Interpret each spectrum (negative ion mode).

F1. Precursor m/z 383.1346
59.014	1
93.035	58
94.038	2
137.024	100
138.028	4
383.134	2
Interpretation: Ion C18H23O9-, likely [M-H]- of C18H24O9; structure open. Estimated probability 0.99. CE 27.5.
Fragment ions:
- m/z 383.134 precursor
- m/z 137.024 C7H5O3-
- m/z 93.035 C6H5O-
Ranked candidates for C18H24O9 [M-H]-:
- CC(=CCOC(=O)c1ccccc1O)COC1OC(CO)C(O)C(O)C1O 0.09
- CC(=CCOC1OC(CO)C(O)C(O)C1O)COC(=O)c1ccc(O)cc1 0.06
- not listed 0.85

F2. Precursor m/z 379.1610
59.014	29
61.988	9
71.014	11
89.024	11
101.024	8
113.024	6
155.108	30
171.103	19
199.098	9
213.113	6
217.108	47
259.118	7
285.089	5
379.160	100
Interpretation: Composition C16H27O10-; not identified further. Estimated probability 1.00. CE 27.5.
Fragment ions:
- m/z 379.160 precursor
- m/z 259.118 C12H19O6-
- m/z 217.108 C10H17O5-
- m/z 213.113 C11H17O4-
- m/z 199.098 C10H15O4-
- m/z 171.103 C9H15O3-
- m/z 155.108 C9H15O2-
- m/z 113.024 C5H5O3-
- m/z 101.024 C4H5O3-
- m/z 89.024 C3H5O3-
- m/z 71.014 C3H3O2-
- m/z 59.014 C2H3O2-

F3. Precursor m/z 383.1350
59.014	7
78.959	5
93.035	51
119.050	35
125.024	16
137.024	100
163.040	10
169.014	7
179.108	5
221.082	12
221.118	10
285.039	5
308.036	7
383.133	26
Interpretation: Ion C18H23O9-, likely [M-H]- of C18H24O9; structure open. Estimated probability 0.83. CE 27.5.
Fragment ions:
- m/z 383.133 precursor
- m/z 221.118 C13H17O3-
- m/z 221.082 C12H13O4-
- m/z 179.108 C11H15O2-
- m/z 169.014 C7H5O5-
- m/z 163.040 C9H7O3-
- m/z 137.024 C7H5O3-
- m/z 125.024 C6H5O3-
- m/z 119.050 C8H7O-
- m/z 93.035 C6H5O-
- m/z 59.014 C2H3O2-
Ranked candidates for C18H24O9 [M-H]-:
- CC(=CCOC(=O)c1ccccc1O)COC1OC(CO)C(O)C(O)C1O 0.14
- CC(=CCOC1OC(CO)C(O)C(O)C1O)COC(=O)c1ccc(O)cc1 0.14
- CC(=CCO)COC1OC(COC(=O)c2ccc(O)cc2)C(O)C(O)C1O 0.10
- not listed 0.62

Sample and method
Study organism: Bergenia purpurascens
Acquired on: Q Exactive
Dataset: Reference metabolome of Bergenia purpurascens, several tissues, redundant spectra removed
